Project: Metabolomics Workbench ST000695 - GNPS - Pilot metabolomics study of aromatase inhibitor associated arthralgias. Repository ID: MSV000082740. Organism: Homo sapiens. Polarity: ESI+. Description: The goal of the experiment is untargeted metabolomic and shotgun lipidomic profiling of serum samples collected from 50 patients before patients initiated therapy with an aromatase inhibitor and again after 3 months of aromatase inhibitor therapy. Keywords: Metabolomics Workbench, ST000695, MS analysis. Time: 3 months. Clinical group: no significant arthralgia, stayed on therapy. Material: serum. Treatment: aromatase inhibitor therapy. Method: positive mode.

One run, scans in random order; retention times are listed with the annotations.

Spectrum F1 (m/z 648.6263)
++++ (over 60%): 630.6190 [C42H80NO2+ (H2O lost)]
+++ (25 to 60%): 262.2530 [C18H32N+],648.6267 [precursor]
++ (5 to 25%): 264.2670,612.6092 [C42H78NO+ (2 H2O lost)]
+ (up to 5%): 250.2533,280.2629 [C18H34NO+],282.2771,600.6107
ID: Ion C42H82NO3+, likely [M+H]+ of C42H81NO3; structure open. Likely class: Sphingolipids. Estimated probability 0.99. Eluted at 8.68 min.

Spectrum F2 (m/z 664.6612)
++++ (over 60%): 646.6478 [C43H84NO2+ (H2O lost)]
+++ (25 to 60%): 278.2842 [C19H36N+]
++ (5 to 25%): 264.2675,296.2942 [C19H38NO+],628.6373 [C43H82NO+ (2 H2O lost)],664.6584 [precursor]
+ (up to 5%): 266.2848,368.3862,616.6382
ID: Ion C43H86NO3+, likely [M+H]+ of C43H85NO3; structure open. Likely class: Sphingolipids. Estimated probability 0.99. Eluted at 9.06 min.

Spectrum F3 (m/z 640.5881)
++++ (over 60%): 605.5504 [C39H73O4+ (H2O + NH3 lost)]
++ (5 to 25%): 339.2904 [C21H39O3+],341.3047 [C21H41O3+],640.5889 [precursor]
+ (up to 5%): 623.5599
ID: Ion C39H78NO5+, likely [M+NH4]+ of C39H74O5; structure open. Likely class: Glycerolipids. Estimated probability 1.00. Eluted at 8.55 min.

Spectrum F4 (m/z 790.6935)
++++ (over 60%): 790.6909 [precursor]
+++ (25 to 60%): 493.4256 [C31H57O4+]
++ (5 to 25%): 491.4086 [C31H55O4+],517.4230,519.4407 [C33H59O4+],545.4551 [C35H61O4+],547.4714 [C35H63O4+],573.4868 [C37H65O4+],575.5029 [C37H67O4+],601.5158
+ (up to 5%): 263.2373,311.2564,495.4409 [C31H59O4+],508.5100,521.4561 [C33H61O4+],549.4896,603.5285,755.6567,773.6605,788.1281
ID: Lipid: TG 46:3 (C49H88O6, [M+NH4]+). Eluted at 9.67 min.

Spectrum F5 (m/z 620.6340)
++++ (over 60%): 620.6344 [precursor]
+++ (25 to 60%): 602.6218 [C41H80NO+ (H2O lost)]
++ (5 to 25%): 266.2843 [C18H36N+],354.3751 [C23H48NO+]
+ (up to 5%): 252.2610,284.2918,525.2078,537.2448,540.4398,585.5593,603.5718,618.6844
ID: Ion formula C41H82NO2+; adduct and structure open. Estimated probability 1.00. Eluted at 8.89 min.
Possible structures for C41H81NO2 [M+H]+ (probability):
CCCCCCCCCCCCCC=CC(O)C(C)NC(=O)CCCCCCCCCCCCCCCCCCCCCC (in silico) (0.21)
none of these (0.79)

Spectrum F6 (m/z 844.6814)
++++ (over 60%): 844.6774 [precursor]
++ (5 to 25%): 184.0728 [C5H15NO4P+],195.0354,786.6028 [C44H85NO8P+ (C4H10 lost)]
+ (up to 5%): 185.0760,196.0392,664.6663,778.5977,784.5784,792.6251 [C47H87NO6P+ (CH8O2 lost)],837.6894,841.9503
ID: Level 3: PC 40:1 | C48H94NO8P | [M+H]+. Eluted at 8.62 min.

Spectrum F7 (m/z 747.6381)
++++ (over 60%): 747.6339 [precursor]
++ (5 to 25%): 59.0620,184.0723,185.0742,360.3505,553.6128,640.6337,640.6606 [C41H86NO3+],641.6274,681.6422
+ (up to 5%): 72.0839,88.0776,89.1131,90.0568,90.0736,90.0923 [C4H12NO+],195.0389,552.5987,687.5948,687.6153 [C40H84N2O4P+ (C2H4O2 lost)],712.6418
ID: sphingomyelin; SM 37:0;O2; C42H87N2O6P; [M+H]+. Eluted at 9.30 min.

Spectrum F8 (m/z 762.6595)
++++ (over 60%): 762.6558 [precursor]
+++ (25 to 60%): 680.6208 [C42H82NO5+ (C5H6O lost)]
++ (5 to 25%): 184.0732 [C9H12O4+•],463.3755,465.3951 [C29H53O4+],467.4129 [C29H55O4+],489.3916,491.4090 [C31H55O4+],519.4389,547.4713 [C35H63O4+],573.4893 [C37H65O4+],575.5026 [C37H67O4+]
+ (up to 5%): 337.2738 [C21H37O3+],493.4300 [C31H57O4+],517.4238 [C33H57O4+],545.4530,549.4919 [C35H65O4+],601.5236 [C39H69O4+],702.6017 [C44H80NO5+ (C3H8O lost)],727.6144,744.7402,745.6343 [C47H85O6+ (NH3 lost)]
ID: Formula only (level 4): ion C47H88NO6+; adduct uncertain. Eluted at 9.41 min.

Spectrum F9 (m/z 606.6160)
++++ (over 60%): 606.6180 [precursor]
+++ (25 to 60%): 588.6116 [C40H78NO+ (H2O lost)]
++ (5 to 25%): 266.2840 [C18H36N+],284.2916,340.3590 [C22H46NO+],578.6567
+ (up to 5%): 195.0331,218.0242,265.2676,526.4445,589.5693
ID: Ion formula C40H80NO2+; adduct and structure open. Likely class: Sphingolipids. Estimated probability 1.00. Eluted at 8.68 min.
Possible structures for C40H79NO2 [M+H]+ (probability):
N-[(E,2S,3R)-3-hydroxyoctadec-4-en-2-yl]docosanamide, CCCCCCCCCCCCCC=CC(O)C(C)NC(=O)CCCCCCCCCCCCCCCCCCCCC (0.43)
CCCCCCCCCCCCCC=CC(O)CCNC(=O)CCCCCCCCCCCCCCCCCCCCC (in silico) (0.03)
CCCCCCCCCCCCCC=CCC(CO)NC(=O)CCCCCCCCCCCCCCCCCCCCC (in silico) (0.03)
none of these (0.51)

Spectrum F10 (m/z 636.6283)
++++ (over 60%): 618.6189 [C41H80NO2+ (H2O lost)]
+++ (25 to 60%): 264.2692 [C18H34N+]
++ (5 to 25%): 282.2796 [C18H36NO+],600.6069 [C41H78NO+ (2 H2O lost)],636.6295 [precursor]
+ (up to 5%): 250.2527,252.2687 [C17H34N+],278.2848,354.3752,588.6084
ID: Head-group and chain ions give ceramide: Cer 18:1;O2/23:0, C41H81NO3, [M+H]+. Eluted at 8.72 min.

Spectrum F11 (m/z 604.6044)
++++ (over 60%): 604.6030 [precursor]
+++ (25 to 60%): 264.2695 [C18H34N+]
++ (5 to 25%): 236.2370 [C16H30N+],250.2516,586.5962 [C40H76NO+ (H2O lost)]
+ (up to 5%): 217.0163,224.2354,252.2678 [C17H34N+],254.2500 [C16H32NO+],268.2559,282.2824,340.3645,353.2531,411.0462,531.3383,531.3611,574.5809
ID: Ion formula C40H78NO2+; adduct and structure open. Estimated probability 0.99. Eluted at 8.55 min.

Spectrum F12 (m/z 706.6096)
++++ (over 60%): 369.3517 [C27H45+]
++ (5 to 25%): 367.3372 [C27H43+],671.5766 [C47H75O2+ (H2O + NH3 lost)],706.6109 [precursor]
+ (up to 5%): 135.1172,147.1170,161.1332,175.1490,203.1806,233.2249,243.2135,257.2265,259.2419,287.2737,303.2333 [C20H31O2+]
ID: Lipid CE 20:4;O (C47H76O3, [M+NH4]+); chains and positions are not fixed. Estimated probability 0.99. Eluted at 9.25 min.

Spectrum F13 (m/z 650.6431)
++++ (over 60%): 632.6324 [C42H82NO2+ (H2O lost)]
+++ (25 to 60%): 264.2688 [C18H34N+]
++ (5 to 25%): 252.2686 [C17H34N+],282.2793 [C18H36NO+],614.6233 [C42H80NO+ (2 H2O lost)],650.6442 [precursor]
+ (up to 5%): 368.3897,602.6222,630.6060
ID: ceramide; Cer 18:1;O2/24:0; C42H83NO3; [M+H]+. Eluted at 8.94 min.

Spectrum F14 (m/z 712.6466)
++++ (over 60%): 712.6432 [precursor]
+++ (25 to 60%): 439.3791 [C27H51O4+],467.4084 [C29H55O4+],495.4383
++ (5 to 25%): 411.3434,523.4720 [C33H63O4+],551.5009,579.5367 [C37H71O4+]
+ (up to 5%): 95.0865,155.1426,183.1725,239.2404,369.3463,410.0294,411.0545,411.3690,441.4234,453.3894,481.4298,677.6319,695.6521,710.2941
ID: [M+NH4]+ of TG 40:0, C43H82O6 (rule-based lipid annotation). Eluted at 9.53 min.

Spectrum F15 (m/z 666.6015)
++++ (over 60%): 631.5672 [C41H75O4+ (H2O + NH3 lost)]
+++ (25 to 60%): 339.2893 [C21H39O3+],367.3209 [C23H43O3+]
++ (5 to 25%): 648.6119,648.6442,649.5516,649.5865
+ (up to 5%): 59.0629,135.1132,265.2570,311.2843,365.3067,367.3665,369.3585,630.6233,631.4236,631.4413,649.3143
ID: Level 3: DG 18:1_20:1 | C41H76O5 | [M+NH4]+. Eluted at 8.56 min.

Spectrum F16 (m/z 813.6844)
++++ (over 60%): 813.6800 [precursor]
++ (5 to 25%): 184.0731 [C5H15NO4P+]
+ (up to 5%): 195.0361,619.5435,731.6245,795.6771 [C47H92N2O5P+ (H2O lost)],795.7103,796.6547,811.0337
ID: Fragments are those of a sphingomyelin. Mass fits SM 42:2;O2, C47H93N2O6P, as [M+H]+. Only the total of carbons and double bonds is known. Eluted at 9.64 min.

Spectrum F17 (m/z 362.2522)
++++ (over 60%): 326.2328 [C18H32NO4+ (2 H2O lost)],362.2524 [precursor]
+++ (25 to 60%): 251.2015 [C16H27O2+],308.2220 [C18H30NO3+ (3 H2O lost)]
++ (5 to 25%): 67.0560,76.0405 [C2H6NO2+],109.1030,123.1162 [C9H15+],205.1976,215.1782,233.1867,269.2122 [C16H29O3+ (C2H7NO3 lost)],280.2262 [C17H30NO2+ (CH6O4 lost)],320.9659,327.1785,344.2425 [C18H34NO5+ (H2O lost)],344.2622
+ (up to 5%): 95.0857 [C7H11+],121.1026 [C9H13+],135.1165,327.2506,327.2826
ID: Ion formula C18H36NO6+; adduct and structure open. Likely class: Carboxylic acids and derivatives. Estimated probability 0.99. Eluted at 8.86 min.

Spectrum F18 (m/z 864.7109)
++++ (over 60%): 565.4824 [C35H65O5+],591.4952
+++ (25 to 60%): 577.5173 [C37H69O4+]
++ (5 to 25%): 519.4375,543.4402 [C35H59O4+],545.4577 [C35H61O4+],551.5019 [C35H67O4+],567.4376,569.4526,597.4822,599.5027 [C39H67O4+],621.4861 [C41H65O4+],806.5693,847.6812 [C55H91O6+ (NH3 lost)],847.7327
+ (up to 5%): 549.4940,563.4653,567.4562,571.4713,573.4990,593.4591 [C39H61O4+],593.5060
ID: Ion formula probably C55H94NO6+. Eluted at 9.55 min.

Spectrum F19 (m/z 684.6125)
++++ (over 60%): 684.6143 [precursor]
+++ (25 to 60%): 411.3480 [C25H47O4+],439.3788 [C27H51O4+],467.4107 [C29H55O4+]
++ (5 to 25%): 383.3161 [C23H43O4+],495.4417 [C31H59O4+],523.4717 [C33H63O4+],551.5043 [C35H67O4+]
+ (up to 5%): 99.0813,183.1739,239.2376,341.0182,369.3468,371.3570,425.3657,429.0859,465.9095,537.4945,565.5103,579.5326,649.5986,667.5780
ID: Lipid: TG 38:0 (C41H78O6, [M+NH4]+). Eluted at 9.19 min.

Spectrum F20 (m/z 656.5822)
++++ (over 60%): 439.3781 [C27H51O4+],656.5811 [precursor]
+++ (25 to 60%): 383.3155 [C23H43O4+],495.4410 [C31H59O4+]
++ (5 to 25%): 411.3470 [C25H47O4+],467.4099 [C29H55O4+],523.4716 [C33H63O4+]
+ (up to 5%): 127.1148,183.1765,281.0142,309.0449,327.0568,437.9666,549.3015,551.5071,591.3718,621.5628,654.4637
ID: Level 3: TG 36:0 | C39H74O6 | [M+NH4]+. Eluted at 8.77 min.
